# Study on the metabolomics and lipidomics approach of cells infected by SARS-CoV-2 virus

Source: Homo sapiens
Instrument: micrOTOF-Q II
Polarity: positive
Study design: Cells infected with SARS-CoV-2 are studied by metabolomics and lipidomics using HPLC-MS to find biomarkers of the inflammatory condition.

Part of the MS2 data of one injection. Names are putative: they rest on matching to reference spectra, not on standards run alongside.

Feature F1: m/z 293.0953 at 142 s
101.047 : 4, 102.052 : 19, 114.052 : 32, 115.057 : 3, 132.063 : 100, 133.068 : 6, 160.059 : 46 <C6H10NO4+ (C4H7NO4 lost)>, 161.059 : 4, 293.097 : 19 <C10H17N2O8+ precursor>
Annotation: Putatively EDTA (C10H16N2O8, [M+H]+): O=C(O)CN(CCN(CC(=O)O)CC(=O)O)CC(=O)O. Class: Carboxylic acids and derivatives.

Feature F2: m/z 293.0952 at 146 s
101.043 : 4, 102.050 : 10, 104.064 : 3, 114.052 : 40, 115.052 : 4, 132.064 : 100 <C5H10NO3+ (C5H7NO5 lost)>, 133.067 : 8, 134.056 : 2, 160.059 : 49 <C6H10NO4+ (C4H7NO4 lost)>, 293.092 : 24
Annotation: Best structure, with high confidence: EDTA, O=C(O)CN(CCN(CC(=O)O)CC(=O)O)CC(=O)O (C10H16N2O8, [M+H]+). Class: Carboxylic acids and derivatives. Confidence 0.95.
Possible structures for C10H16N2O8 [M+H]+ (probability): EDTA, O=C(O)CN(CCN(CC(=O)O)CC(=O)O)CC(=O)O: 0.95; none of these: 0.05

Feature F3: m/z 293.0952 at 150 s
101.045 : 6, 102.051 : 13, 114.052 : 32, 115.055 : 4, 116.062 : 2, 132.063 : 100, 133.067 : 4, 160.059 : 49 <C6H10NO4+ (C4H7NO4 lost)>, 161.060 : 4, 293.095 : 23 <C10H17N2O8+ precursor>
Annotation: Putatively EDTA (C10H16N2O8, [M+H]+): O=C(O)CN(CCN(CC(=O)O)CC(=O)O)CC(=O)O. Belongs to Organic acids and derivatives / Carboxylic acids and derivatives.

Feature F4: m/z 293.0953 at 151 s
101.041 : 3, 102.052 : 11, 104.065 : 3, 114.052 : 45, 115.055 : 3, 132.062 : 100, 133.068 : 4, 160.059 : 50 <C6H10NO4+ (C4H7NO4 lost)>, 161.063 : 2, 247.088 : 2,
293.094 : 24 <C10H17N2O8+ precursor>
Annotation: C10H16N2O8, seen as [M+H]+. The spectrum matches EDTA, O=C(O)CN(CCN(CC(=O)O)CC(=O)O)CC(=O)O (MSI level 2). A positional isomer or stereoisomer could give the same spectrum. Belongs to Carboxylic acids and derivatives.

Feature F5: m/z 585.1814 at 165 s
102.054 : 3, 114.074 : 3, 132.063 : 25, 133.067 : 3, 292.813 : 2, 293.095 : 100 <C10H17N2O8+>, 294.097 : 14
Annotation: Composition C20H33N4O16+; not identified further. Class: Carboxylic acids and derivatives. Confidence 0.98.

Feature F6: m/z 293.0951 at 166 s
101.044 : 5, 102.050 : 17, 114.052 : 39, 132.062 : 100, 133.061 : 11, 160.060 : 56 <C6H10NO4+ (C4H7NO4 lost)>, 161.068 : 4, 293.095 : 20 <C10H17N2O8+ precursor>
Annotation: Level 2: EDTA | C10H16N2O8 | [M+H]+ | O=C(O)CN(CCN(CC(=O)O)CC(=O)O)CC(=O)O. (Organic acids and derivatives / Carboxylic acids and derivatives)

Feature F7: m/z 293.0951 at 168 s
86.056 : 3, 101.044 : 5, 102.052 : 15, 114.053 : 46, 132.064 : 100, 133.064 : 7 <C9H9O+ (CH8N2O7 lost)>, 160.059 : 49 <C6H10NO4+ (C4H7NO4 lost)>, 161.062 : 6, 247.087 : 3, 293.093 : 33 <C10H17N2O8+ precursor>
Annotation: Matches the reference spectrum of EDTA. Formula C10H16N2O8, ion [M+H]+, structure O=C(O)CN(CCN(CC(=O)O)CC(=O)O)CC(=O)O. Belongs to Organic acids and derivatives / Carboxylic acids and derivatives.

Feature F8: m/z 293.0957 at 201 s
101.042 : 8, 102.051 : 17, 114.054 : 41 <C5H8NO2+ (C5H9NO6 lost)>, 116.082 : 2, 132.063 : 100, 133.066 : 4, 160.059 : 43 <C6H10NO4+ (C4H7NO4 lost)>, 161.060 : 6, 293.092 : 29
Annotation: EDTA, C10H16N2O8, [M+H]+, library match (level 2). SMILES O=C(O)CN(CCN(CC(=O)O)CC(=O)O)CC(=O)O. Compound class: Organic acids and derivatives / Carboxylic acids and derivatives.

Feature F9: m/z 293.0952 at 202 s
101.045 : 3, 102.051 : 8, 114.051 : 29, 115.055 : 2, 132.064 : 100 <C5H10NO3+ (C5H7NO5 lost)>, 133.067 : 3, 160.060 : 44 <C6H10NO4+ (C4H7NO4 lost)>, 161.063 : 4
Annotation: [M+H]+ of EDTA (C10H16N2O8); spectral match. OC(=O)CN(CCN(CC(=O)O)CC(=O)O)CC(=O)O. Belongs to Organic acids and derivatives / Carboxylic acids and derivatives.

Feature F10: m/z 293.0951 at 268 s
86.056 : 3, 102.051 : 15, 114.052 : 44, 115.056 : 5, 132.063 : 100, 133.071 : 3, 134.087 : 3, 160.061 : 48 <C6H10NO4+ (C4H7NO4 lost)>, 161.063 : 6, 162.057 : 2,
247.124 : 3
Annotation: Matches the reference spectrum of EDTA. Formula C10H16N2O8, ion [M+H]+, structure C(CN(CC(=O)O)CC(=O)O)N(CC(=O)O)CC(=O)O. Belongs to Organic acids and derivatives / Carboxylic acids and derivatives.

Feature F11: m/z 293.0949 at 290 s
86.050 : 4, 101.044 : 14, 102.055 : 15 <C4H8NO2+ (C6H9NO6 lost)>, 114.055 : 40 <C5H8NO2+ (C5H9NO6 lost)>, 115.059 : 10, 132.064 : 100 <C5H10NO3+ (C5H7NO5 lost)>, 133.069 : 11, 134.087 : 3, 160.060 : 53 <C6H10NO4+ (C4H7NO4 lost)>, 161.076 : 4,
247.100 : 3, 293.097 : 38 <C10H17N2O8+ precursor>
Annotation: Best structure, with high confidence: EDTA, O=C(O)CN(CCN(CC(=O)O)CC(=O)O)CC(=O)O (C10H16N2O8, [M+H]+). Class: Carboxylic acids and derivatives. Confidence 0.94.
Possible structures for C10H16N2O8 [M+H]+ (probability): EDTA, O=C(O)CN(CCN(CC(=O)O)CC(=O)O)CC(=O)O: 0.94; none of these: 0.06

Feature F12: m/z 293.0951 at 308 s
86.048 : 3, 101.039 : 10, 102.052 : 19, 114.053 : 36, 115.061 : 3, 116.067 : 3, 126.058 : 2, 132.064 : 100 <C5H10NO3+ (C5H7NO5 lost)>, 160.063 : 46 <C9H8N2O+•>, 161.057 : 4,
293.095 : 19 <C10H17N2O8+ precursor>
Annotation: Best structure, with high confidence: EDTA, O=C(O)CN(CCN(CC(=O)O)CC(=O)O)CC(=O)O (C10H16N2O8, [M+H]+). Class: Carboxylic acids and derivatives. Confidence 0.94.
Possible structures for C10H16N2O8 [M+H]+ (probability): EDTA, O=C(O)CN(CCN(CC(=O)O)CC(=O)O)CC(=O)O: 0.94; none of these: 0.06

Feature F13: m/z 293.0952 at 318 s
88.031 : 4, 96.039 : 3, 101.042 : 18, 102.050 : 35, 103.054 : 8, 104.064 : 9, 113.973 : 2, 114.054 : 85 <C5H8NO2+ (C5H9NO6 lost)>, 119.090 : 2, 132.067 : 100 <C8H8N2+•>,
160.059 : 93 <C6H10NO4+ (C4H7NO4 lost)>, 206.004 : 6
Annotation: Best structure, with high confidence: EDTA, O=C(O)CN(CCN(CC(=O)O)CC(=O)O)CC(=O)O (C10H16N2O8, [M+H]+). Class: Carboxylic acids and derivatives. Confidence 0.94.
Possible structures for C10H16N2O8 [M+H]+ (probability): EDTA, O=C(O)CN(CCN(CC(=O)O)CC(=O)O)CC(=O)O: 0.94; none of these: 0.06

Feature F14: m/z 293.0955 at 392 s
101.047 : 26, 102.046 : 18 <C8H6+•>, 113.957 : 7, 114.051 : 73, 115.058 : 7, 115.964 : 11, 117.941 : 6, 132.065 : 100 <C5H10NO3+ (C5H7NO5 lost)>, 133.958 : 4, 160.063 : 47 <C9H8N2O+•>,
161.849 : 2, 162.062 : 8, 246.260 : 2, 247.082 : 7, 291.169 : 6
Annotation: Best structure, with high confidence: EDTA, O=C(O)CN(CCN(CC(=O)O)CC(=O)O)CC(=O)O (C10H16N2O8, [M+H]+). Class: Carboxylic acids and derivatives. Confidence 0.91.
Possible structures for C10H16N2O8 [M+H]+ (probability): EDTA, O=C(O)CN(CCN(CC(=O)O)CC(=O)O)CC(=O)O: 0.91; none of these: 0.09

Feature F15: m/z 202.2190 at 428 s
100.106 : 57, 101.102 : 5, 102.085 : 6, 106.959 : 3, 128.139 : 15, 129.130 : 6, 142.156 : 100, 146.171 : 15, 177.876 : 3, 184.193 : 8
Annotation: Unknown.

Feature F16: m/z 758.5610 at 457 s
107.085 : 3 <C8H11+>, 112.064 : 2, 119.078 : 3, 120.075 : 3, 125.001 : 3, 125.996 : 5, 126.046 : 4, 184.073 : 8 <C5H15NO4P+>, 185.067 : 4 <C8H11NO4+•>, 186.125 : 3,
201.096 : 3, 217.941 : 3, 293.099 : 8, 302.139 : 4, 315.083 : 4, 337.186 : 3, 338.100 : 3, 346.027 : 4, 346.993 : 3, 367.976 : 3,
374.076 : 3, 381.965 : 3, 455.268 : 3, 483.840 : 3, 701.990 : 4, 754.798 : 3, 756.576 : 5, 758.565 : 100 <C42H81NO8P+ precursor>
Annotation: [M+H]+ of PC 34:2, C42H80NO8P (rule-based lipid annotation). Sum composition; the individual chains are not resolved.

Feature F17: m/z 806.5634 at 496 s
115.114 : 37, 120.074 : 85, 125.000 : 100 <C2H6O4P+>, 129.122 : 44, 184.072 : 56 <C5H15NO4P+>, 251.145 : 43, 276.171 : 48, 279.094 : 36, 291.124 : 40 <C19H17NO2+•>, 314.173 : 38,
336.960 : 38, 338.149 : 43 <C17H25NO4P+>, 345.995 : 38, 367.983 : 42, 396.262 : 48 <C22H39NO3P+>, 471.363 : 36, 496.269 : 40, 502.342 : 41 <C30H49NO3P+>, 531.326 : 45, 586.394 : 37 <C32H59O7P+•>,
606.996 : 58, 646.997 : 34, 694.316 : 38, 700.383 : 44, 713.063 : 35, 720.961 : 41, 748.483 : 36 <C42H71NO8P+ (C4H10 lost)>, 766.163 : 44
Annotation: [M+H]+ of PC 38:6, C46H80NO8P (rule-based lipid annotation).

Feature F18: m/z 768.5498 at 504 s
102.049 : 4, 129.099 : 4, 277.902 : 5, 293.110 : 6, 317.967 : 4, 330.296 : 5 <C19H40NO3+>, 331.286 : 6, 339.255 : 5, 341.297 : 13, 342.324 : 4,
371.170 : 4, 395.306 : 4, 407.175 : 4, 422.243 : 5, 471.868 : 5, 490.288 : 4 <C24H45NO7P+>, 615.279 : 4, 626.491 : 5 <C36H69NO5P+ (C7H10O3 lost)>, 627.524 : 100, 627.695 : 9,
628.532 : 34, 629.524 : 20 <C37H74O5P+ (C6H5NO3 lost)>, 631.372 : 4, 656.893 : 4, 673.099 : 4, 752.528 : 4, 758.577 : 12, 766.526 : 5
Annotation: Composition C43H79NO8P+; not identified further. Class: Glycerophospholipids. Confidence 0.96.

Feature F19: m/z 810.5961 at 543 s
86.090 : 2, 98.061 : 1, 98.982 : 4, 102.990 : 1, 103.878 : 1, 104.106 : 4 <C5H14NO+>, 121.097 : 2, 124.995 : 21, 126.012 : 1, 126.997 : 1,
184.075 : 32 <C12H10NO+>, 186.101 : 1, 357.295 : 1, 450.278 : 1, 468.310 : 2, 506.364 : 1, 524.378 : 1, 525.347 : 1, 540.288 : 1, 551.394 : 1,
559.040 : 1, 716.809 : 1, 736.027 : 1, 798.356 : 1, 803.881 : 1, 807.303 : 1, 808.216 : 1, 810.597 : 100 <C46H85NO8P+ precursor>
Annotation: [M+H]+ of PC 38:4, C46H84NO8P. Confidence 0.96.

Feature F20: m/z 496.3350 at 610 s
95.073 : 2, 98.980 : 3, 104.106 : 54 <C5H14NO+>, 124.999 : 17 <C2H6O4P+>, 145.095 : 2, 184.067 : 2, 184.137 : 3, 284.294 : 2 <C18H38NO+>, 311.282 : 2, 313.269 : 3,
314.280 : 2, 339.042 : 2, 375.336 : 1, 396.991 : 2, 420.280 : 2, 470.367 : 2, 478.343 : 15, 479.325 : 2, 480.321 : 2, 480.950 : 1,
494.210 : 1, 494.809 : 1, 496.337 : 100 <C24H51NO7P+ precursor>
Annotation: Composition C24H51NO7P+; not identified further. Class: Glycerophospholipids. Confidence 0.97.

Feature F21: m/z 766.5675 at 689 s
98.976 : 4, 103.055 : 1, 105.119 : 1, 124.999 : 8 <C2H6O4P+>, 184.073 : 15 <C5H15NO4P+>, 299.713 : 2, 353.231 : 1, 409.306 : 1, 452.310 : 1 <C22H47NO6P+>, 465.423 : 2,
479.816 : 1, 480.358 : 1 <C28H51NO3P+>, 526.330 : 3, 529.348 : 1, 545.763 : 1, 623.494 : 10, 624.508 : 6 <C37H71NO4P+ (C7H10O3 lost)>, 626.523 : 2 <C37H73NO4P+ (C7H8O3 lost)>, 627.528 : 7 <C41H71O4+ (C3H10NO3P lost)>, 628.555 : 5,
706.578 : 1, 758.555 : 2, 759.571 : 1, 762.609 : 2, 763.589 : 26, 764.586 : 17, 764.791 : 2, 766.568 : 100 <C44H81NO7P+ precursor>
Annotation: Level 3: PC O-36:5 | C44H80NO7P | [M+H]+.

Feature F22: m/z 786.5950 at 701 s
98.980 : 1, 104.106 : 2 <C5H14NO+>, 124.999 : 6 <C2H6O4P+>, 184.074 : 6 <C12H10NO+>, 185.073 : 1, 786.597 : 100 <C44H85NO8P+ precursor>
Annotation: [M+H]+ of PC 36:2, C44H84NO8P (rule-based lipid annotation).

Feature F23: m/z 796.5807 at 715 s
107.082 : 15, 115.071 : 8, 184.096 : 9 <C9H14NO3+>, 262.238 : 8 <C14H32NO3+>, 264.282 : 8, 282.203 : 9 <C16H28NO3+>, 284.709 : 11, 365.317 : 7, 407.290 : 7, 439.811 : 8,
475.271 : 8, 510.372 : 7, 534.374 : 8, 577.504 : 7, 592.377 : 11, 618.601 : 7, 645.463 : 7, 649.453 : 8 <C38H66O6P+ (C7H17NO2 lost)>, 650.074 : 7, 655.568 : 13,
737.406 : 7, 738.446 : 13, 739.469 : 15, 739.723 : 9, 760.554 : 8, 783.531 : 9, 793.777 : 7, 796.569 : 100
Annotation: Lipid: PE 40:4 (C45H82NO8P, [M+H]+).
